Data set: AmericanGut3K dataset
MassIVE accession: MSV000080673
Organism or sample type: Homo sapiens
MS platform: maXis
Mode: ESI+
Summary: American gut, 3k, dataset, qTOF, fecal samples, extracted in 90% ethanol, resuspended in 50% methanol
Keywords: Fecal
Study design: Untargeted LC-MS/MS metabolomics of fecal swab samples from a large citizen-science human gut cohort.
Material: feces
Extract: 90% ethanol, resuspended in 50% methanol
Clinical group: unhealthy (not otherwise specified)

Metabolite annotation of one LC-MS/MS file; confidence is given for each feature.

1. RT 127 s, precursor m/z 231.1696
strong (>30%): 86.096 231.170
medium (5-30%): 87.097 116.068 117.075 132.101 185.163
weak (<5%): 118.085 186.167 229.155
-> Composition C11H23N2O3+; not identified further. (p = 1.00).
Peak formulas, by exact mass: 86.096 C5H12N+; 132.101 C6H14NO2+ loss of C5H9NO; 185.163 C10H21N2O+ loss of CH2O2; 231.170 C11H23N2O3+ precursor

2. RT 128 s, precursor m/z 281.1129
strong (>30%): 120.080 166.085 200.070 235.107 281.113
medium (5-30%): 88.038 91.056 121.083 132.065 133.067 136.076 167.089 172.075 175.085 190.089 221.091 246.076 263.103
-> [M+H]+, C13H16N2O5, NC(CC(=O)O)C(O)=NC(Cc1ccccc1)C(=O)O, Asp-Phe [level 2] Isomers are not excluded.
Peak formulas, by exact mass: 88.038 C3H6NO2+; 120.080 C8H10N+ phenylalanine immonium; 166.085 C9H12NO2+; 172.075 C11H10NO+; 175.085 C10H11N2O+; 200.070 C12H10NO2+ loss of CH7NO3; 221.091 C11H13N2O3+ (*C(N)C(O)=NC(Cc1ccccc1)C(=O)O); 235.107 C12H15N2O3+ loss of CH2O2; 246.076 C13H12NO4+ loss of H2O + NH3; 281.113 C13H17N2O5+ precursor

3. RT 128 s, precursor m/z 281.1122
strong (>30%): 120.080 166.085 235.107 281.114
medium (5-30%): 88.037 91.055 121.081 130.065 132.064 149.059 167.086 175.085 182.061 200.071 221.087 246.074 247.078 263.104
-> Tentative: Asp-Phe (C13H16N2O5, [M+H]+), NC(CC(=O)O)C(O)=NC(Cc1ccccc1)C(=O)O, or a close isomer.
Peak formulas, by exact mass: 120.080 C8H10N+; 130.065 C9H8N+; 149.059 C9H9O2+; 166.085 C9H12NO2+; 175.085 C10H11N2O+; 200.071 C12H10NO2+ loss of CH7NO3; 235.107 C12H15N2O3+ loss of CH2O2; 246.074 C13H12NO4+ loss of H2O + NH3; 281.114 C13H17N2O5+ precursor

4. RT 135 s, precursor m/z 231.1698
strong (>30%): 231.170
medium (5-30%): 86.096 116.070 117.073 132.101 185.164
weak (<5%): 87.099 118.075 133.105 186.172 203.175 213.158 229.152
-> Composition C11H23N2O3+; not identified further. Likely class: Carboxylic acids and derivatives. (p = 1.00).
Peak formulas, by exact mass: 86.096 C5H12N+; 116.070 C5H10NO2+; 132.101 C6H14NO2+ loss of C5H9NO; 185.164 C10H21N2O+ loss of CH2O2; 213.158 C11H21N2O2+ loss of H2O; 231.170 C11H23N2O3+ precursor

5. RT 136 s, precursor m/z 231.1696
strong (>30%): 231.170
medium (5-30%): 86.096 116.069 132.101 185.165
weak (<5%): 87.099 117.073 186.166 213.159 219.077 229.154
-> Composition C11H23N2O3+; not identified further. (p = 1.00).
Peak formulas, by exact mass: 86.096 C5H12N+; 132.101 C6H14NO2+ loss of C5H9NO; 185.165 C10H21N2O+ loss of CH2O2; 231.170 C11H23N2O3+ precursor

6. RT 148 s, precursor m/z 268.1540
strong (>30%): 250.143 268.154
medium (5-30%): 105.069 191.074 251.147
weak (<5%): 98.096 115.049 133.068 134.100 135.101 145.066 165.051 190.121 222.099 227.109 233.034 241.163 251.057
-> C14H22NO4+; most likely C14H21NO4 as [M+H]+. No structure assigned. (p = 0.91).
Peak formulas, by exact mass: 98.096 C6H12N+; 105.069 C8H9+; 135.101 C6H15O3+; 190.121 C12H16NO+ loss of C2H6O3; 250.143 C14H20NO3+ loss of H2O; 268.154 C14H22NO4+ precursor

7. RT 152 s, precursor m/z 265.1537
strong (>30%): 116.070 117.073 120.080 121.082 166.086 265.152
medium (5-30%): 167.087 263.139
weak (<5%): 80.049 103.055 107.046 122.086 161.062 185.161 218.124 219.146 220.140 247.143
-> C14H21N2O3+; most likely C14H20N2O3 as [M+H]+. No structure assigned. (p = 0.94).
Possible structures for C14H20N2O3 [M+H]+ (probability): Valylphenylalanine, CC(C)C(N)C(=O)NC(Cc1ccccc1)C(=O)O 0.30; something else 0.70
Peak formulas, by exact mass: 116.070 C5H10NO2+; 120.080 C8H10N+; 166.086 C9H12NO2+ loss of C5H9NO; 265.152 C14H21N2O3+ precursor

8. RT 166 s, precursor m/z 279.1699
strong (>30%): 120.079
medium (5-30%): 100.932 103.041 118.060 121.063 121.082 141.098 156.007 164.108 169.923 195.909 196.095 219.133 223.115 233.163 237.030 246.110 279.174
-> C15H23N2O3+; most likely C15H22N2O3 as [M+H]+. No structure assigned. Likely class: Carboxylic acids and derivatives. (p = 0.95).
Peak formulas, by exact mass: 120.079 C8H10N+; 121.063 C8H9O+; 196.095 C10H14NO3+ loss of C5H9N; 233.163 C14H21N2O+ loss of CH2O2

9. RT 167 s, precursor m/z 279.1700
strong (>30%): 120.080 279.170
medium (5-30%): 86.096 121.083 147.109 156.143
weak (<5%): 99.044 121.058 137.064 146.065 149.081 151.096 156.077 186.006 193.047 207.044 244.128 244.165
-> C15H23N2O3+; most likely C15H22N2O3 as [M+H]+. No structure assigned. Likely class: Carboxylic acids and derivatives. (p = 0.98).
Peak formulas, by exact mass: 86.096 C5H12N+; 99.044 C5H7O2+; 120.080 C8H10N+; 279.170 C15H23N2O3+ precursor

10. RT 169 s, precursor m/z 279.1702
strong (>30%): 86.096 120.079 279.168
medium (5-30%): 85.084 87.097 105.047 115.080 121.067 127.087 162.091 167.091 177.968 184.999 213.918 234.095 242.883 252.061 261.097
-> C15H23N2O3+; most likely C15H22N2O3 as [M+H]+. No structure assigned. (p = 0.95).
Possible structures for C15H22N2O3 [M+H]+ (probability): H-Leu-Phe-OH, CC(C)CC(N)C(=O)NC(Cc1ccccc1)C(=O)O 0.10; something else 0.90
Peak formulas, by exact mass: 86.096 C5H12N+; 120.079 C8H10N+; 162.091 C10H12NO+; 279.168 C15H23N2O3+ precursor

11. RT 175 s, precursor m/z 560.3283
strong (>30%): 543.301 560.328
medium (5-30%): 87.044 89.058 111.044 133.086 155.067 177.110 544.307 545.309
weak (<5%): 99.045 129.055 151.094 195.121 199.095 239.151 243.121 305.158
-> C24H50NO13+; most likely C24H46O13 as [M+NH4]+. No structure assigned. (p = 0.95).
Peak formulas, by exact mass: 87.044 C4H7O2+; 111.044 C6H7O2+; 133.086 C6H13O3+; 305.158 C14H25O7+; 543.301 C24H47O13+ loss of NH3; 560.328 C24H50NO13+ precursor

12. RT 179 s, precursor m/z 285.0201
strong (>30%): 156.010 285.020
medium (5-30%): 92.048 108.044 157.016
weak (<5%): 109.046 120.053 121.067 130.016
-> Level 2: Sulfachloropyridazine | C10H9ClN4O2S | [M+H]+ | Nc1ccc(S(=O)(=O)Nc2ccc(Cl)nn2)cc1 Ambiguous: Sulfaclozine (Nc1ccc(S(=O)(=O)Nc2cncc(Cl)n2)cc1) fits too.
Peak formulas, by exact mass: 92.048 C6H6N+; 108.044 C6H6NO+; 130.016 C4H5ClN3+; 156.010 C6H6NO2S+; 285.020 C10H10ClN4O2S+ precursor

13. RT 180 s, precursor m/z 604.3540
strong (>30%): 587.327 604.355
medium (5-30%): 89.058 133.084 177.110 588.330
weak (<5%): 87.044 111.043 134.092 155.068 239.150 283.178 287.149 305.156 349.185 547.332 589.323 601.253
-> C26H54NO14+; most likely C26H50O14 as [M+NH4]+. No structure assigned. (p = 0.92).
Peak formulas, by exact mass: 87.044 C4H7O2+; 89.058 C4H9O2+; 111.043 C6H7O2+; 305.156 C14H25O7+; 587.327 C26H51O14+ loss of NH3; 604.355 C26H54NO14+ precursor

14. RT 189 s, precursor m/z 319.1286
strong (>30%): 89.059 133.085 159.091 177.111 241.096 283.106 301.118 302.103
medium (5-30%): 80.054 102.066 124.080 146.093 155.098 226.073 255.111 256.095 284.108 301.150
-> Best ion formula, uncertain: C16H19N2O5+. (p = 0.68).
Peak formulas, by exact mass: 89.059 C4H9O2+; 133.085 C6H13O3+; 159.091 C10H11N2+; 226.073 C13H10N2O2+•; 241.096 C14H13N2O2+ loss of C2H6O3; 255.111 C15H15N2O2+ loss of CH2O2 + H2O; 256.095 C15H14NO3+ loss of CH5NO2; 283.106 C16H15N2O3+ loss of 2 H2O; 301.118 C16H17N2O4+ loss of H2O

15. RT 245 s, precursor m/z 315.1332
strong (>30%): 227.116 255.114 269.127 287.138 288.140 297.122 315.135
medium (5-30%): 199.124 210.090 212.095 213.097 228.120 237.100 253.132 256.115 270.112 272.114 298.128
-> Composition C17H19N2O4+; not identified further. (p = 1.00).
Peak formulas, by exact mass: 210.090 C14H12NO+; 213.097 C10H15NO4+•; 227.116 C14H15N2O+ loss of C3H4O3; 237.100 C15H13N2O+ loss of C2H6O3; 253.132 C16H17N2O+ loss of CH2O3; 269.127 C16H17N2O2+ loss of CH2O2; 270.112 C16H16NO3+ loss of CH3NO; 272.114 C15H16N2O3+•; 287.138 C16H19N2O3+ loss of CO; 297.122 C17H17N2O3+ loss of H2O; 315.135 C17H19N2O4+ precursor

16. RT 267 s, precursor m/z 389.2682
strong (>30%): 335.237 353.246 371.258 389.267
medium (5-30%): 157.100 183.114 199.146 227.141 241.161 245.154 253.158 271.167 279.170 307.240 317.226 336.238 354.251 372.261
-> Composition C24H37O4+; not identified further. (p = 1.00).
Peak formulas, by exact mass: 157.100 C12H13+; 199.146 C15H19+; 227.141 C16H19O+; 245.154 C16H21O2+; 271.167 C18H23O2+; 307.240 C23H31+ loss of CH6O4; 317.226 C24H29+ loss of H8O4; 335.237 C24H31O+ loss of 3 H2O; 353.246 C24H33O2+ loss of 2 H2O; 371.258 C24H35O3+ loss of H2O; 389.267 C24H37O4+ precursor

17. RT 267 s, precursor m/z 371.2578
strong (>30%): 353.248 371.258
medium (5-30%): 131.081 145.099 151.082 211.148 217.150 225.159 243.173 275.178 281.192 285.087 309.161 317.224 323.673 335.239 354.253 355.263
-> Composition C24H35O3+; not identified further. (p = 0.99).
Peak formulas, by exact mass: 211.148 C16H19+; 243.173 C17H23O+; 275.178 C21H23+ loss of C3H12O3; 317.224 C24H29+ loss of 3 H2O; 353.248 C24H33O2+ loss of H2O; 371.258 C24H35O3+ precursor

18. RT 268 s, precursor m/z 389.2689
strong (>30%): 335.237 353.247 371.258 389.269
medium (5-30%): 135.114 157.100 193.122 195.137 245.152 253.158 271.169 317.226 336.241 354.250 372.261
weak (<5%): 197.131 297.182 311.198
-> Composition C24H37O4+; not identified further. (p = 1.00).
Peak formulas, by exact mass: 157.100 C12H13+; 193.122 C12H17O2+; 195.137 C12H19O2+; 197.131 C15H17+; 245.152 C16H21O2+; 271.169 C18H23O2+; 311.198 C21H27O2+ loss of C3H10O2; 317.226 C24H29+ loss of H8O4; 335.237 C24H31O+ loss of 3 H2O; 353.247 C24H33O2+ loss of 2 H2O; 371.258 C24H35O3+ loss of H2O; 389.269 C24H37O4+ precursor

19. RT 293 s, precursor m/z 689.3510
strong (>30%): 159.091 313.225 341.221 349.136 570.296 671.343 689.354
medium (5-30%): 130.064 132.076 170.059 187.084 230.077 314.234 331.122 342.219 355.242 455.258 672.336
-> C33H49N6O10+; most likely C33H48N6O10 as [M+H]+. No structure assigned. (p = 0.94).
Possible structures for C33H48N6O10 [M+H]+ (probability): CCCCCCCCCC(=O)NC(Cc1c[nH]c2ccccc12)C(=O)NC(CC(N)=O)C(=O)NC(CC(=O)O)C(=O)NC(C(=O)O)C(C)O 0.35; CCCCCCCCCC(=O)NC(Cc1c[nH]c2ccccc12)C(=O)NC(CC(=O)O)C(=O)NC(CC(N)=O)C(=O)NC(C(=O)O)C(C)O (in silico) 0.04; something else 0.61
Peak formulas, by exact mass: 130.064 C9H8N+; 132.076 C4H10N3O2+; 159.091 C10H11N2+; 170.059 C11H8NO+; 230.077 C8H12N3O5+; 314.234 C18H28N5+; 341.221 C21H29N2O2+; 342.219 C25H28N+; 570.296 C27H44N3O10+; 689.354 C33H49N6O10+ precursor

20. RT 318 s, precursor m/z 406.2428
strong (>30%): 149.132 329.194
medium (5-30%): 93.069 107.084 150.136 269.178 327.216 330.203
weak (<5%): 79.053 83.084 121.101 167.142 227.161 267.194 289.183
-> C19H36NO8+; most likely C19H32O8 as [M+NH4]+. No structure assigned. (p = 0.97).
Peak formulas, by exact mass: 79.053 C6H7+; 93.069 C7H9+; 107.084 C8H11+; 121.101 C9H13+; 149.132 C11H17+; 267.194 C16H27O3+; 269.178 C18H23NO+•; 327.216 C18H31O5+ loss of CH5NO3; 329.194 C17H29O6+ loss of C2H7NO2
